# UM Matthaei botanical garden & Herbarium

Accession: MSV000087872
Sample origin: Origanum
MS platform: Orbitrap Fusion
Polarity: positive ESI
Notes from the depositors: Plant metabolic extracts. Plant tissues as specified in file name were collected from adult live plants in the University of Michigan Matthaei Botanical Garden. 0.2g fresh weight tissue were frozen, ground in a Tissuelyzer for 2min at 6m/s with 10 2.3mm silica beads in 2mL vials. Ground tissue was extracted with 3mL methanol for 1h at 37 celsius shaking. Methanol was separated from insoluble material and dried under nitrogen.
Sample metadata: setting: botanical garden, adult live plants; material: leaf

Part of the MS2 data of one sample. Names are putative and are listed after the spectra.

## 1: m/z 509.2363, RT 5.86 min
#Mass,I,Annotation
245.0632,0.065,C8H14NaO7+
271.0415,0.022,
287.0368,0.088,C9H12NaO9+
289.0528,0.625,C9H14NaO9+
423.2341,0.047,C21H36NaO7+ (loss of C3H2O3)
465.2484,0.141,C23H38NaO8+ (loss of CO2)
491.2271,0.050,C24H36NaO9+ (loss of H2O)
509.2362,1.000,C24H38NaO10+ precursor
## 2: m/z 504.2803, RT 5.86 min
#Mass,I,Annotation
81.0705,0.046,C6H9+
85.0289,0.195,C4H5O2+
93.0704,0.070,C7H9+
95.0859,0.078,C7H11+
97.0287,0.082,C5H5O2+
99.0445,0.036,
105.0187,0.209,C3H5O4+
105.0703,0.041,C8H9+
107.0857,0.063,C8H11+
109.0289,0.112,C6H5O2+
109.1015,0.107,C8H13+
119.0855,0.071,C9H11+
121.1013,0.041,C9H13+
123.1171,0.044,C9H15+
127.0391,0.326,
133.1018,0.069,C10H13+
135.1170,0.042,C10H15+
145.0495,0.176,C6H9O4+
147.1168,0.174,C11H15+
159.0289,0.072,C6H7O5+
161.1325,0.066,C12H17+
175.1484,0.077,C13H19+
203.1794,1.000,C15H23+
213.0397,0.030,
221.1899,0.643,C15H25O+
231.0504,0.096,C9H11O7+
## 3: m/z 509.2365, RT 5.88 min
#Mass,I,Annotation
245.0637,0.072,C8H14NaO7+
287.0366,0.125,C9H12NaO9+
289.0528,1.000,C9H14NaO9+
335.3064,0.070,
335.3416,0.062,
465.2442,0.120,C23H38NaO8+ (loss of CO2)
491.2257,0.092,C24H36NaO9+ (loss of H2O)
509.2343,0.709,C24H38NaO10+ precursor
## 4: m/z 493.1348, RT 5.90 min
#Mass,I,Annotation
69.0344,0.034,
81.0344,0.036,
85.0292,0.077,C4H5O2+
91.0547,1.000,C7H7+
97.0291,0.050,C5H5O2+
105.0189,0.046,C3H5O4+
109.0284,0.126,C6H5O2+
127.0390,0.185,
137.0236,0.105,C7H5O3+
145.0492,0.083,C6H9O4+
213.0392,0.173,C9H9O6+
227.0712,0.076,C14H11O3+
231.0482,0.089,
373.1094,0.033,
417.1521,0.035,
493.1354,0.032,C23H25O12+ precursor
## 5: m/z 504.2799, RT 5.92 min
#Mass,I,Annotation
81.0704,0.129,C6H9+
82.9138,0.044,
85.0290,0.158,C4H5O2+
86.0969,0.044,
93.0703,0.132,C7H9+
95.0860,0.155,C7H11+
97.0285,0.077,C5H5O2+
105.0185,0.179,C3H5O4+
105.0703,0.090,C8H9+
105.8556,0.042,
107.0857,0.066,C8H11+
109.0290,0.051,C6H5O2+
109.1015,0.175,C8H13+
119.0856,0.084,C9H11+
121.1014,0.092,C9H13+
123.1172,0.087,C9H15+
127.0390,0.369,
133.1011,0.096,C10H13+
135.1169,0.101,C10H15+
145.0493,0.198,C6H9O4+
147.1167,0.305,C11H15+
159.0288,0.062,C6H7O5+
161.0957,0.043,C11H13O+
161.1324,0.102,C12H17+
163.1119,0.177,C11H15O+
165.1279,0.071,C11H17O+
170.1352,0.040,
175.1489,0.079,C13H19+
201.1637,0.059,C15H21+
203.1796,1.000,C15H23+
221.1545,0.053,C14H21O2+
221.1906,0.280,C15H25O+
231.0496,0.145,C9H11O7+
335.3160,0.093,
335.3522,0.079,
384.8499,0.050,
## 6: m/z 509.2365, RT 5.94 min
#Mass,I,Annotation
133.0649,0.127,C9H9O+
189.1272,0.062,C13H17O+
191.1427,0.057,C13H19O+
207.1384,0.035,
243.0473,0.079,C8H12NaO7+
245.0632,0.084,C8H14NaO7+
261.1425,0.034,
261.1819,0.066,C15H26NaO2+
287.0370,0.624,C9H12NaO9+
289.0527,1.000,C9H14NaO9+
351.1474,0.032,
447.2364,0.039,
465.2444,0.093,C23H38NaO8+ (loss of CO2)
475.3650,0.031,
491.2249,0.598,C24H36NaO9+ (loss of H2O)
509.2358,0.563,C24H38NaO10+ precursor
## 7: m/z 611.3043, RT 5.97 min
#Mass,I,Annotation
223.8115,0.032,
287.0387,0.035,
289.0534,0.128,C9H14NaO9+
345.2402,0.450,C20H34NaO3+
347.2557,0.382,C20H36NaO3+
363.2510,0.145,C20H36NaO4+
525.3015,0.074,C26H46NaO9+ (loss of C3H2O3)
567.3126,0.339,C28H48NaO10+ (loss of CO2)
593.2846,0.048,
611.3033,1.000,C29H48NaO12+ precursor
## 8: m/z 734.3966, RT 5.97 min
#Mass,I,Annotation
81.0703,0.060,C6H9+
85.0289,0.141,C4H5O2+
95.0860,0.159,C7H11+
97.0289,0.059,C5H5O2+
105.0186,0.242,C3H5O4+
105.0704,0.049,C8H9+
109.1016,0.173,C8H13+
119.0861,0.065,C9H11+
121.1013,0.082,C9H13+
123.1168,0.094,C9H15+
127.0392,0.210,
133.1014,0.082,C10H13+
135.1169,0.089,C10H15+
145.0496,0.134,C6H9O4+
147.1166,0.196,C11H15+
149.1327,0.120,C11H17+
159.0298,0.054,C6H7O5+
159.1164,0.053,C12H15+
161.1326,0.172,C12H17+
163.1478,0.228,C12H19+
173.1331,0.053,C13H17+
175.1481,0.186,C13H19+
177.1639,0.112,C13H21+
179.1432,0.061,C12H19O+
187.1483,0.059,C14H19+
189.1638,0.337,C14H21+
191.1797,0.104,C14H23+
195.0652,0.073,C10H11O4+
201.1638,0.108,C15H21+
207.1737,0.171,C14H23O+
215.1797,0.310,C16H23+
219.1011,0.158,C13H15O3+
231.0498,0.127,C9H11O7+
271.2418,1.000,C20H31+
273.2567,0.059,C20H33+
289.2523,0.373,C20H33O+
## 9: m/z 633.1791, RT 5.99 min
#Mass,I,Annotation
181.0494,0.035,
195.0652,1.000,C10H11O4+
227.0526,0.054,C8H12NaO6+
245.0630,0.189,C8H14NaO7+
270.1276,0.032,
271.0431,0.064,C9H12NaO8+
289.0528,0.681,C9H14NaO9+
301.1429,0.209,C18H21O4+
335.3005,0.039,
335.3385,0.040,
345.1334,0.117,C19H21O6+
385.1261,0.151,C19H22NaO7+
547.1776,0.157,C25H32NaO12+ (loss of C3H2O3)
589.1889,0.492,C27H34NaO13+ (loss of CO2)
633.1788,0.934,C28H34NaO15+ precursor
## 10: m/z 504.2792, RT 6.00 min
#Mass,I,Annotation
81.0705,0.233,C6H9+
85.0289,0.096,C4H5O2+
91.0545,0.040,C7H7+
91.9108,0.030,
93.0703,0.108,C7H9+
95.0859,0.425,C7H11+
97.0288,0.086,C5H5O2+
99.0445,0.033,
105.0184,0.204,C3H5O4+
105.0701,0.137,C8H9+
107.0858,0.273,C8H11+
109.0290,0.051,C6H5O2+
109.1016,0.312,C8H13+
111.1172,0.054,C8H15+
119.0855,0.196,C9H11+
121.1011,0.146,C9H13+
123.1171,0.112,C9H15+
127.0388,0.224,
133.1015,0.165,C10H13+
135.1172,0.085,C10H15+
145.0493,0.157,C6H9O4+
147.1167,0.351,C11H15+
161.1323,0.201,C12H17+
163.1480,0.059,C12H19+
175.1481,0.121,C13H19+
177.1642,0.036,
193.1591,0.053,C13H21O+
203.1795,1.000,C15H23+
221.1533,0.120,C14H21O2+
221.1899,0.126,C15H25O+
231.0503,0.098,C9H11O7+
## 11: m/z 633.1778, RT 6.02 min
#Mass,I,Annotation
195.0651,0.853,C10H11O4+
203.0518,0.027,
227.0525,0.031,
245.0629,0.129,C8H14NaO7+
270.1258,0.026,
271.0420,0.046,C9H12NaO8+
289.0528,0.617,C9H14NaO9+
301.1430,0.181,C18H21O4+
345.1324,0.130,
367.1164,0.031,
385.1253,0.135,C19H22NaO7+
547.1784,0.169,C25H32NaO12+ (loss of C3H2O3)
589.1890,0.565,C27H34NaO13+ (loss of CO2)
633.1781,1.000,C28H34NaO15+ precursor
## 12: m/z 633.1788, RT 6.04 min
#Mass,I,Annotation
153.0182,0.032,
195.0652,0.891,C10H11O4+
245.0628,0.173,C8H14NaO7+
270.1256,0.033,
271.0413,0.066,
289.0526,0.670,C9H14NaO9+
301.1429,0.244,
345.1333,0.138,C19H21O6+
385.1255,0.141,C19H22NaO7+
547.1808,0.138,
589.1885,0.570,C27H34NaO13+ (loss of CO2)
633.1782,1.000,C28H34NaO15+ precursor
## 13: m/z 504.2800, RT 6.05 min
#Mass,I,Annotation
69.0344,0.033,
81.0705,0.272,C6H9+
85.0290,0.087,C4H5O2+
93.0704,0.113,C7H9+
95.0859,0.316,C7H11+
97.0287,0.059,C5H5O2+
99.0442,0.047,C5H7O2+
105.0185,0.168,C3H5O4+
105.0704,0.119,C8H9+
107.0859,0.292,C8H11+
109.1012,0.277,C8H13+
119.0855,0.203,C9H11+
121.1015,0.168,C9H13+
123.1172,0.099,C9H15+
127.0390,0.170,
133.1012,0.148,C10H13+
135.1172,0.082,C10H15+
145.0494,0.159,C6H9O4+
147.1167,0.392,C11H15+
151.1114,0.039,
159.0287,0.039,
161.1325,0.156,C12H17+
163.1480,0.153,C12H19+
175.1487,0.093,C13H19+
177.1635,0.047,C13H21+
203.1796,1.000,C15H23+
221.1525,0.044,
221.1894,0.124,C15H25O+
231.0494,0.082,C9H11O7+
256.1248,0.035,
266.1115,0.040,
335.3089,0.077,
335.3438,0.085,
## 14: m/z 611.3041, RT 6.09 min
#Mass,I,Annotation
245.0626,0.042,C8H14NaO7+
289.0525,0.127,C9H14NaO9+
327.2297,0.043,C20H32NaO2+
345.2399,0.117,C20H34NaO3+
363.2495,0.049,C20H36NaO4+
479.2606,0.067,C24H40NaO8+
507.2926,0.059,C26H44NaO8+
523.2512,0.281,C25H40NaO10+ (loss of C4H8O2)
525.2288,0.032,
525.3024,0.041,C26H46NaO9+ (loss of C3H2O3)
531.2921,0.141,C28H44NaO8+ (loss of CH4O4)
549.3034,0.321,C28H46NaO9+ (loss of CH2O3)
567.3129,0.217,C28H48NaO10+ (loss of CO2)
575.2828,0.548,
593.2927,1.000,C29H46NaO11+ (loss of H2O)
611.3029,0.647,C29H48NaO12+ precursor
## 15: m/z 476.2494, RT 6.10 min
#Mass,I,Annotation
85.0290,0.078,C4H5O2+
95.0861,0.037,
97.0289,0.031,
105.0186,0.105,C3H5O4+
119.0858,0.040,C9H11+
123.1170,0.036,
127.0390,0.096,
133.1012,0.042,C10H13+
135.1170,0.038,
145.0490,0.075,C6H9O4+
149.1326,0.046,C11H17+
175.1483,0.175,C13H19+
193.1590,0.252,C13H21O+
211.1692,1.000,C13H23O2+
## 16: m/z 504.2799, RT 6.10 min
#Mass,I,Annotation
50.0185,0.048,
53.0150,0.045,
69.0704,0.049,C5H9+
81.0341,0.056,C5H5O+
81.0704,0.204,C6H9+
85.0290,0.295,C4H5O2+
85.9678,0.045,
87.0808,0.070,C5H11O+
93.0704,0.122,C7H9+
95.0860,0.297,C7H11+
97.0290,0.169,C5H5O2+
99.0445,0.055,C5H7O2+
105.0185,0.185,C3H5O4+
105.0703,0.214,C8H9+
107.0857,0.376,C8H11+
109.0288,0.184,C6H5O2+
109.1016,0.336,C8H13+
119.0857,0.192,C9H11+
121.1016,0.121,C9H13+
123.1170,0.092,C9H15+
127.0390,0.374,
133.1005,0.109,C10H13+
135.1171,0.146,C10H15+
145.0498,0.192,C6H9O4+
147.1166,0.322,C11H15+
159.0281,0.116,C6H7O5+
161.1321,0.169,C12H17+
163.1484,0.081,C12H19+
175.1483,0.097,C13H19+
203.1795,1.000,C15H23+
221.1537,0.092,C14H21O2+
221.1897,0.150,C15H25O+
## 17: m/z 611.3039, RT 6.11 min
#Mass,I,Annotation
245.0628,0.050,C8H14NaO7+
289.0530,0.147,C9H14NaO9+
327.2307,0.042,
345.2395,0.111,C20H34NaO3+
363.2489,0.038,
479.2625,0.060,C24H40NaO8+
507.2936,0.061,
523.2510,0.294,C25H40NaO10+ (loss of C4H8O2)
525.2296,0.045,C24H38NaO11+ (loss of C5H10O)
525.3038,0.048,C26H46NaO9+ (loss of C3H2O3)
531.2927,0.170,C28H44NaO8+ (loss of CH4O4)
549.3034,0.304,C28H46NaO9+ (loss of CH2O3)
567.3138,0.214,C28H48NaO10+ (loss of CO2)
575.2826,0.595,
593.2928,1.000,C29H46NaO11+ (loss of H2O)
611.3032,0.697,C29H48NaO12+ precursor
## 18: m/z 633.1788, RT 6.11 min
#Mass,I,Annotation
153.0187,0.027,
185.0423,0.030,
195.0649,0.448,C10H11O4+
227.0529,0.037,C8H12NaO6+
245.0627,0.083,C8H14NaO7+
271.0411,0.108,
289.0533,0.161,C9H14NaO9+
301.1429,0.104,
319.0436,0.026,
335.1142,0.025,
345.1342,0.101,C19H21O6+
367.1149,0.029,
377.1207,0.189,C17H22NaO8+
385.1247,0.046,C19H22NaO7+
421.1104,0.809,C18H22NaO10+
507.2943,0.033,
529.1674,0.095,C25H30NaO11+
547.1852,0.036,
589.1880,0.349,C27H34NaO13+ (loss of CO2)
633.1788,1.000,C28H34NaO15+ precursor

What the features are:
1 (509.2363): Ion C24H38NaO10+, likely [M+Na]+ of C24H38O10; structure open.
2 (504.2803): Ion C24H42NO10+, likely [M+NH4]+ of C24H38O10; structure open.
3 (509.2365): Ion C24H38NaO10+, likely [M+Na]+ of C24H38O10; structure open.
4 (493.1348): Ion formula C23H25O12+; adduct and structure open.
5 (504.2799): Ion C24H42NO10+, likely [M+NH4]+ of C24H38O10; structure open. Likely class: Prenol lipids.
6 (509.2365): Ion C24H38NaO10+, likely [M+Na]+ of C24H38O10; structure open.
7 (611.3043): Ion C29H48NaO12+, likely [M+Na]+ of C29H48O12; structure open.
8 (734.3966): Ion C35H60NO15+, likely [M+NH4]+ of C35H56O15; structure open. Likely class: Prenol lipids.
9 (633.1791): Ion C28H34NaO15+, likely [M+Na]+ of C28H34O15; structure open.
10 (504.2792): Ion C24H42NO10+, likely [M+NH4]+ of C24H38O10; structure open. Likely class: Prenol lipids.
11 (633.1778): Ion C28H34NaO15+, likely [M+Na]+ of C28H34O15; structure open.
12 (633.1788): Ion C28H34NaO15+, likely [M+Na]+ of C28H34O15; structure open.
13 (504.2800): Ion C24H42NO10+, likely [M+NH4]+ of C24H38O10; structure open. Likely class: Prenol lipids.
14 (611.3041): Ion C29H48NaO12+, likely [M+Na]+ of C29H48O12; structure open. Likely class: Prenol lipids.
15 (476.2494): Ion C22H38NO10+, likely [M+NH4]+ of C22H34O10; structure open.
Candidates for C22H34O10 [M+NH4]+, with the chance of each: CC1=CC(=O)CC(C)(C)C1CCC(C)OC1OC(COC(=O)CC(=O)O)C(O)C(O)C1O, p=0.40; none of these, p=0.60
16 (504.2799): Ion C24H42NO10+, likely [M+NH4]+ of C24H38O10; structure open. Likely class: Prenol lipids.
17 (611.3039): Ion C29H48NaO12+, likely [M+Na]+ of C29H48O12; structure open. Likely class: Prenol lipids.
18 (633.1788): Ion C28H34NaO15+, likely [M+Na]+ of C28H34O15; structure open.
Candidates for C28H34O15 [M+Na]+, with the chance of each: COc1cc(C(=O)OCC2=CCC3C=COC(OC4OC(COC(=O)CC(=O)O)C(O)C(O)C4O)C23)cc(OC)c1OC (in silico), p=0.13; none of these, p=0.87
